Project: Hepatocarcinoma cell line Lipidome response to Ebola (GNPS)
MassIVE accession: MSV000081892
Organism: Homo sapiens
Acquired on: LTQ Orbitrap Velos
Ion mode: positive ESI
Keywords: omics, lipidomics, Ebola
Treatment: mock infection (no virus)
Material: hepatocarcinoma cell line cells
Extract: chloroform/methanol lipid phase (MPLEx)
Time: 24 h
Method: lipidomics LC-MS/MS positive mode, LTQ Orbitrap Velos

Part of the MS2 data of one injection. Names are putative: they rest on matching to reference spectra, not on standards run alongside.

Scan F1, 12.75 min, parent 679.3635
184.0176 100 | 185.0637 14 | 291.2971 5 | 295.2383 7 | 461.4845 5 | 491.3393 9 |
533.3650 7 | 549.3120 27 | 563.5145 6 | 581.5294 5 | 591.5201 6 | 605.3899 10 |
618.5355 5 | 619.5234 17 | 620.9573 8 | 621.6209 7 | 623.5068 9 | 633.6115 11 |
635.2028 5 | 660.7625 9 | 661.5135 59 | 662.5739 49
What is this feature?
No annotation.

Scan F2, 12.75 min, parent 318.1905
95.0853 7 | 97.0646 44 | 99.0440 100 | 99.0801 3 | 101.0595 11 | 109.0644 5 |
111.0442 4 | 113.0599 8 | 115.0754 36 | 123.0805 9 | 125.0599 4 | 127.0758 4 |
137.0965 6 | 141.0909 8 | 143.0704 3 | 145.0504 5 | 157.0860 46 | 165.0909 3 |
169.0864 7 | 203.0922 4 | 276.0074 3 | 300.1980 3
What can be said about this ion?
Peaks explained: 157.0860 C8H13O3+, 99.0440 C5H7O2+. Likely formula C15H24O6 ([M+NH4]+, ion C15H28NO6+). Confidence 0.93.

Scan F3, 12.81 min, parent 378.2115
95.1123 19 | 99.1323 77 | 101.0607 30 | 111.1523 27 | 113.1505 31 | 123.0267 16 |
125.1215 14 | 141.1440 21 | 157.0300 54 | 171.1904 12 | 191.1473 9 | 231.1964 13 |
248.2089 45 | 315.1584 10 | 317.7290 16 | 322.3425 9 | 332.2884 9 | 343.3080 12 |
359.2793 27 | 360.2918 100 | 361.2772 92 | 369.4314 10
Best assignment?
Unassigned.

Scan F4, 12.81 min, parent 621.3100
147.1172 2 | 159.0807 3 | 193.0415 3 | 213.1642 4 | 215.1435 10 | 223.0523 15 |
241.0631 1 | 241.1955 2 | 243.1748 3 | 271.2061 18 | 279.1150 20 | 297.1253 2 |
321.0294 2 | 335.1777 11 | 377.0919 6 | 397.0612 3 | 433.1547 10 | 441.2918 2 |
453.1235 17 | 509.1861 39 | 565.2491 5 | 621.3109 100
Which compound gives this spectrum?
Likely formula C33H50O7P2 ([M+H]+, ion C33H51O7P2+). Class: Benzene and substituted derivatives. Confidence 0.96.
Possible structures for C33H50O7P2 [M+H]+ (probability): CC(C)(C)c1ccc(OP2OCC3(CO2)COP(=O)(Oc2ccc(C(C)(C)C)cc2C(C)(C)C)OC3)c(C(C)(C)C)c1, p=30%; CC(C)(C)c1ccc(OP2(=O)OCC3(CO2)COP(=O)(c2ccc(C(C)(C)C)cc2C(C)(C)C)OC3)c(C(C)(C)C)c1 (in silico), p=4%; something else, p=66%

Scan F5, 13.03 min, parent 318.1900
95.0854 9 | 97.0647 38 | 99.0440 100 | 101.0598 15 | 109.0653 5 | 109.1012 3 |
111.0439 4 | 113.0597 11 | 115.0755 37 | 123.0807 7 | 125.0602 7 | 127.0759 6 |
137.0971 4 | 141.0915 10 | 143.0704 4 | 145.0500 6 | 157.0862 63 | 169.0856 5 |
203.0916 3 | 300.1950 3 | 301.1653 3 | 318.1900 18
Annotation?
Fragments: 157.0862 C8H13O3+, 115.0755 C6H11O2+, 113.0597 C6H9O2+, 101.0598 C5H9O2+, 99.0440 C5H7O2+, 97.0647 C6H9O+. Ion formula C15H28NO6+; adduct and structure open. Confidence 0.99.

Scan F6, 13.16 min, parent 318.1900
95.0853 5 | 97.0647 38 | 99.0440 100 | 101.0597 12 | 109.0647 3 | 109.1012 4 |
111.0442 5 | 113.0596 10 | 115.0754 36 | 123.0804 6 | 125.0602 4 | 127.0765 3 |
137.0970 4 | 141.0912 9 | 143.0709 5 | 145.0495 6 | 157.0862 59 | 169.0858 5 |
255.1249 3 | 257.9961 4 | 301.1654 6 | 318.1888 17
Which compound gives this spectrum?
Likely formula C15H24O6 ([M+NH4]+, ion C15H28NO6+). Confidence 0.93.

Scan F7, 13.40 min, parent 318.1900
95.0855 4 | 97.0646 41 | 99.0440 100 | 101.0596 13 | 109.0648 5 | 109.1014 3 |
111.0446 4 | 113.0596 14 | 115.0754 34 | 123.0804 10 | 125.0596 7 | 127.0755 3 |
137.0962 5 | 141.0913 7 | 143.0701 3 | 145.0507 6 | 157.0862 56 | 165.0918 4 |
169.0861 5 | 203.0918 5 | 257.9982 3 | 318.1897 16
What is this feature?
Main product ions: 157.0862 C8H13O3+, 115.0754 C6H11O2+, 99.0440 C5H7O2+, 97.0646 C6H9O+. Likely formula C15H24O6 ([M+NH4]+, ion C15H28NO6+). Confidence 0.93.

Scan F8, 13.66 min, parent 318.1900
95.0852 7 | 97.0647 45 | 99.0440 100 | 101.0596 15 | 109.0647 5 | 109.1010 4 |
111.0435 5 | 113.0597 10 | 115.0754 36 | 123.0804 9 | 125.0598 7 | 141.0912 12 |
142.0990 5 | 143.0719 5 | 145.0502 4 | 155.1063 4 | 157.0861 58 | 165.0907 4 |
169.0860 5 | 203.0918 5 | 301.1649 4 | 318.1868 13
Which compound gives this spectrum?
Main product ions: 157.0861 C8H13O3+, 115.0754 C6H11O2+, 99.0440 C5H7O2+, 97.0647 C6H9O+. Ion formula C15H28NO6+; adduct and structure open. Confidence 0.99.

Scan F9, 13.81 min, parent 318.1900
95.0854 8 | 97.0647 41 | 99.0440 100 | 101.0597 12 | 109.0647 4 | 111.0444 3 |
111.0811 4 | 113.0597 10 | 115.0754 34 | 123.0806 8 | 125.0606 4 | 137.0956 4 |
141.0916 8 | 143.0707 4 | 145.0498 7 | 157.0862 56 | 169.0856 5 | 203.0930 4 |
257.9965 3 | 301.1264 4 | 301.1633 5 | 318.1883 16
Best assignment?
Peaks explained: 157.0862 C8H13O3+, 115.0754 C6H11O2+, 113.0597 C6H9O2+, 101.0597 C5H9O2+, 99.0440 C5H7O2+, 97.0647 C6H9O+. Ion formula C15H28NO6+; adduct and structure open. Confidence 0.99.

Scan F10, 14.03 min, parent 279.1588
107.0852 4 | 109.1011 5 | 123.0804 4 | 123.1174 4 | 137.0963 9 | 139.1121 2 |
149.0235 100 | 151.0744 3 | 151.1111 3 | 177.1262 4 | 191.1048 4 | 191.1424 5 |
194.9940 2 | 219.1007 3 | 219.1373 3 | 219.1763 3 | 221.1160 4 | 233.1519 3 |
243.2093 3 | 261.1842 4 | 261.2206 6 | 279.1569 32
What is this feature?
Likely formula C16H22O4 ([M+H]+, ion C16H23O4+). Class: Benzene and substituted derivatives. Confidence 0.96.
Possible structures for C16H22O4 [M+H]+ (probability): Dibutyl phthalate, CCCCOC(=O)c1ccccc1C(=O)OCCCC, p=30%; Diisobutyl phthalate, CC(C)COC(=O)c1ccccc1C(=O)OCC(C)C, p=7%; MEHP, CCCCC(CC)COC(=O)c1ccccc1C(=O)O, p=6%; Octyl hydrogen phthalate, CCCCCCCCOC(=O)c1ccccc1C(=O)O, p=5%; something else, p=52%

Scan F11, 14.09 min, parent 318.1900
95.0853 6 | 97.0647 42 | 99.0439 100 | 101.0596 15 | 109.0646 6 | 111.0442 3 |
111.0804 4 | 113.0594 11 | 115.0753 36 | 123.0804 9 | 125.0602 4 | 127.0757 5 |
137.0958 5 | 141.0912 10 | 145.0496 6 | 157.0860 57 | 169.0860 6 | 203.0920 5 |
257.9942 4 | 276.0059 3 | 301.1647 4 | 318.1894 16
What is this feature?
Peaks explained: 157.0860 C8H13O3+, 99.0439 C5H7O2+. Ion formula C15H28NO6+; adduct and structure open. Confidence 0.99.

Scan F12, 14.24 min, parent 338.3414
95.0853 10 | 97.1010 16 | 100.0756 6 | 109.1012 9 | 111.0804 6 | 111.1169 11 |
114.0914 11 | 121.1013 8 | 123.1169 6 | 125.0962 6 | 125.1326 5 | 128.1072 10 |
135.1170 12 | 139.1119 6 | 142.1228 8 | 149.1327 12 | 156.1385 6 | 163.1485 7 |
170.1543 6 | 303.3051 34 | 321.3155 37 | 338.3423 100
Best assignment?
[M+H]+ of FA 22:1 amide, C22H43NO; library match, given at the level the spectrum supports. Belongs to fatty acid amide.

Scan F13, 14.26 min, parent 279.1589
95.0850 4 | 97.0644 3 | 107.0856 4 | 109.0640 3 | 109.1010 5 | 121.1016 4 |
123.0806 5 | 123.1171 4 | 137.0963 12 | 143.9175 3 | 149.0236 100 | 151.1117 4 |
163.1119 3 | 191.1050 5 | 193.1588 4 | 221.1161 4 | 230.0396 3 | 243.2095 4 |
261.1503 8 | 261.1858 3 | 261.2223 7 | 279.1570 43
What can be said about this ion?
Likely formula C16H22O4 ([M+H]+, ion C16H23O4+). Class: Benzene and substituted derivatives. Confidence 0.97.
Possible structures for C16H22O4 [M+H]+ (probability): Dibutyl phthalate, CCCCOC(=O)c1ccccc1C(=O)OCCCC, p=30%; Diisobutyl phthalate, CC(C)COC(=O)c1ccccc1C(=O)OCC(C)C, p=7%; MEHP, CCCCC(CC)COC(=O)c1ccccc1C(=O)O, p=6%; Octyl hydrogen phthalate, CCCCCCCCOC(=O)c1ccccc1C(=O)O, p=5%; something else, p=52%

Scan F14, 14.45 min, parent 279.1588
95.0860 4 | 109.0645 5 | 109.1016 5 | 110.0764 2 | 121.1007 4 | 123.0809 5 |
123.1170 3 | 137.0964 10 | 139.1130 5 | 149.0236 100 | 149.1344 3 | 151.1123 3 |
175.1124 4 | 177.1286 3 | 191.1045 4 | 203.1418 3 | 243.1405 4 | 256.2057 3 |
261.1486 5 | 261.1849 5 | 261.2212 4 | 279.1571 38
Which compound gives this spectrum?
Likely formula C16H22O4 ([M+H]+, ion C16H23O4+). Confidence 0.97.
Possible structures for C16H22O4 [M+H]+ (probability): Dibutyl phthalate, CCCCOC(=O)c1ccccc1C(=O)OCCCC, p=30%; Diisobutyl phthalate, CC(C)COC(=O)c1ccccc1C(=O)OCC(C)C, p=7%; MEHP, CCCCC(CC)COC(=O)c1ccccc1C(=O)O, p=6%; Octyl hydrogen phthalate, CCCCCCCCOC(=O)c1ccccc1C(=O)O, p=5%; something else, p=52%

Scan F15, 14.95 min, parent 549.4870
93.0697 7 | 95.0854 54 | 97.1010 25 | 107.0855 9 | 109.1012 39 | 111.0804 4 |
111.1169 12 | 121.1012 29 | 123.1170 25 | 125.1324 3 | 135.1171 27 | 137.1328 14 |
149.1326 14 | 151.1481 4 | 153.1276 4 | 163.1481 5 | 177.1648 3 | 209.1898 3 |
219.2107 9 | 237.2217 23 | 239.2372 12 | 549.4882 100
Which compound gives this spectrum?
Ion formula C35H65O4+; adduct and structure open. Class: Glycerolipids. Confidence 0.99.

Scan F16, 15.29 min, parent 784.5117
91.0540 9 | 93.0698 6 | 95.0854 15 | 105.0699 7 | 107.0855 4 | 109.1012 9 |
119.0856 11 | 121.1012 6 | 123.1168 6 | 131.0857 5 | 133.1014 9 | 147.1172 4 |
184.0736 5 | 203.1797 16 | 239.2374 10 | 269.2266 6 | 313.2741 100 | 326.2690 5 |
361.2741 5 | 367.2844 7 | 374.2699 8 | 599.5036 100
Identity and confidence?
Fragment formulas: 599.5036 C39H67O4+, 313.2741 C19H37O3+, 203.1797 C15H23+. phosphatidylserine; PS 36:4; C42H74NO10P; [M+H]+.

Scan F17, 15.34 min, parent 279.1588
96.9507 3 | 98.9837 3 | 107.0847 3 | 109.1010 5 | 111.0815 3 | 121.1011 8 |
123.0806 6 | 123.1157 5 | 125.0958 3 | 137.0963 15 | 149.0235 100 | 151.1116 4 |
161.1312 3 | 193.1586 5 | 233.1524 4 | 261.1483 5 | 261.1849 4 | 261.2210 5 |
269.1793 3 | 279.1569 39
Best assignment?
Fragment formulas: 149.0235 C8H5O3+, 137.0963 C9H13O+, 121.1011 C9H13+. Likely formula C16H22O4 ([M+H]+, ion C16H23O4+). Class: Benzene and substituted derivatives. Confidence 0.97.
Possible structures for C16H22O4 [M+H]+ (probability): Dibutyl phthalate, CCCCOC(=O)c1ccccc1C(=O)OCCCC, p=30%; Diisobutyl phthalate, CC(C)COC(=O)c1ccccc1C(=O)OCC(C)C, p=7%; MEHP, CCCCC(CC)COC(=O)c1ccccc1C(=O)O, p=6%; Octyl hydrogen phthalate, CCCCCCCCOC(=O)c1ccccc1C(=O)O, p=5%; something else, p=52%

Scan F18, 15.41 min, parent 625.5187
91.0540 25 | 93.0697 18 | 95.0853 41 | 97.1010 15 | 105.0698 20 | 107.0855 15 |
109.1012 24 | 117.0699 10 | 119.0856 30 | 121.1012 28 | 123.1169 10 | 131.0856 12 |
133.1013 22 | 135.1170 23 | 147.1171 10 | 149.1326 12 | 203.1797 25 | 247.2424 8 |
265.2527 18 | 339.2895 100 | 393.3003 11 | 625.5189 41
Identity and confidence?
Assigned ions: 339.2895 C21H39O3+, 95.0853 C7H11+. Likely formula C41H70O5 ([M+H-H2O]+, ion C41H69O4+). Class: Glycerolipids. Confidence 0.98.

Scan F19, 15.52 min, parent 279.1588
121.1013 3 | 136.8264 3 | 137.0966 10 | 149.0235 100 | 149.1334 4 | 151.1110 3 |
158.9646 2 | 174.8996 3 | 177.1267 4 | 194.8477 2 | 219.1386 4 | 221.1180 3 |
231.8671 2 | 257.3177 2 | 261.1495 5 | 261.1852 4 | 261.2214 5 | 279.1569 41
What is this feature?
Likely formula C16H22O4 ([M+H]+, ion C16H23O4+). Class: Benzene and substituted derivatives. Confidence 0.96.
Possible structures for C16H22O4 [M+H]+ (probability): Dibutyl phthalate, CCCCOC(=O)c1ccccc1C(=O)OCCCC, p=30%; Diisobutyl phthalate, CC(C)COC(=O)c1ccccc1C(=O)OCC(C)C, p=7%; MEHP, CCCCC(CC)COC(=O)c1ccccc1C(=O)O, p=6%; Octyl hydrogen phthalate, CCCCCCCCOC(=O)c1ccccc1C(=O)O, p=5%; something else, p=52%

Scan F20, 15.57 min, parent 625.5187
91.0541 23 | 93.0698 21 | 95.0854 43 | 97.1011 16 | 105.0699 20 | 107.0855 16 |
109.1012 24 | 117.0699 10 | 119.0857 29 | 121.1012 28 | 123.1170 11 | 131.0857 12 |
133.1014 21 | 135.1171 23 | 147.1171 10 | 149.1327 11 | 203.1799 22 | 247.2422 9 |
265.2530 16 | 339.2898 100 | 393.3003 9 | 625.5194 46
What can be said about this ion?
Main product ions: 339.2898 C21H39O3+, 121.1012 C9H13+, 119.0857 C9H11+, 95.0854 C7H11+. Likely formula C41H70O5 ([M+H-H2O]+, ion C41H69O4+). Class: Glycerolipids. Confidence 0.98.

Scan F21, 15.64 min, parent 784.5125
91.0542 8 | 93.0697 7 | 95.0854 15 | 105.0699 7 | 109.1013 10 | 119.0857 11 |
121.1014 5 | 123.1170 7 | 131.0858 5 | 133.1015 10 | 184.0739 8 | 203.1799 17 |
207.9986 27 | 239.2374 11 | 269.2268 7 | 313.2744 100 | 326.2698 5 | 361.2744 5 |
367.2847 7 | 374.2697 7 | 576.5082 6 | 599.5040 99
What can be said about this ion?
Level 3: PS 36:4 | C42H74NO10P | [M+H]+. Only the total of carbons and double bonds is known.

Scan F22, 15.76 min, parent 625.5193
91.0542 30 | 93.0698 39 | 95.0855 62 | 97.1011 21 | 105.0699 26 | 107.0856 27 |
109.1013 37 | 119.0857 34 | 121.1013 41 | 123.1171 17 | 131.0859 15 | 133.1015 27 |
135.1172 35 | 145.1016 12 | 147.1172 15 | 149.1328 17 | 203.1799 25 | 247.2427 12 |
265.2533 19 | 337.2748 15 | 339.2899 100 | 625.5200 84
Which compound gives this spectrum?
Peaks explained: 339.2899 C21H39O3+, 95.0855 C7H11+. Ion formula C41H69O4+; adduct and structure open. Confidence 0.98.

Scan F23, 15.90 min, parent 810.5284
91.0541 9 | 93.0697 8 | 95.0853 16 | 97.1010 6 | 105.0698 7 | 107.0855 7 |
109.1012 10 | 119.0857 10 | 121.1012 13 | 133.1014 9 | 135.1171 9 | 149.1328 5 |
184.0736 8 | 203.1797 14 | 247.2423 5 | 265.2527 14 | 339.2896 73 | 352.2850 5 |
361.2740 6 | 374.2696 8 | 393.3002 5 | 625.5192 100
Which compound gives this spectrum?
Peaks explained: 339.2896 C21H39O3+, 95.0853 C7H11+. [M+H]+ of PS 38:5, C44H76NO10P (rule-based lipid annotation). Only the total of carbons and double bonds is known.

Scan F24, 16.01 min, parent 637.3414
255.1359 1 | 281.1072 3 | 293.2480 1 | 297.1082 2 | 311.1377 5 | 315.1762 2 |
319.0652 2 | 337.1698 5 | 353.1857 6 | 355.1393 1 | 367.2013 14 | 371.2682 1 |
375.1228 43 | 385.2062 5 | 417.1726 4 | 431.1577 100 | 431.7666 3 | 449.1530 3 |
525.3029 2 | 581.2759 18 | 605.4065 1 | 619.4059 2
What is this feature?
Level 4: C36H41FN8O2 | [M+H]+.

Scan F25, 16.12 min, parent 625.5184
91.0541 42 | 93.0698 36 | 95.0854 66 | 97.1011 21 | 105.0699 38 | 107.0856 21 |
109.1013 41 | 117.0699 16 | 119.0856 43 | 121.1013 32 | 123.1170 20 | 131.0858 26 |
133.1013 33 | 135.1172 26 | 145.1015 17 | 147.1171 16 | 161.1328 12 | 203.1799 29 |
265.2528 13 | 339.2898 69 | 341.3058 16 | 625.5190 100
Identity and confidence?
Likely formula C41H70O5 ([M+H-H2O]+, ion C41H69O4+). Confidence 0.98.
